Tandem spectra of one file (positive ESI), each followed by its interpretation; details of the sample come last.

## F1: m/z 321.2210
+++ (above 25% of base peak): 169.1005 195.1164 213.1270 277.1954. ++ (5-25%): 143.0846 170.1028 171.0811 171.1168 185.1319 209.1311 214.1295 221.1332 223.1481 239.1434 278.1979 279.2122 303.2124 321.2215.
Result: Ion formula probably C23H29O+. May be an in-source fragment. Confidence 0.75. Retention time: 4.5 min.

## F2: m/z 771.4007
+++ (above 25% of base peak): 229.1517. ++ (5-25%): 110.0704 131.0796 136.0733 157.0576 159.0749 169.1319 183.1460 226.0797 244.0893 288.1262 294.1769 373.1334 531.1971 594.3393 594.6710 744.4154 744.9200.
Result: No annotation. Retention time: 3.7 min.

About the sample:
Sample origin: Mus musculus
Acquired on: impact
Study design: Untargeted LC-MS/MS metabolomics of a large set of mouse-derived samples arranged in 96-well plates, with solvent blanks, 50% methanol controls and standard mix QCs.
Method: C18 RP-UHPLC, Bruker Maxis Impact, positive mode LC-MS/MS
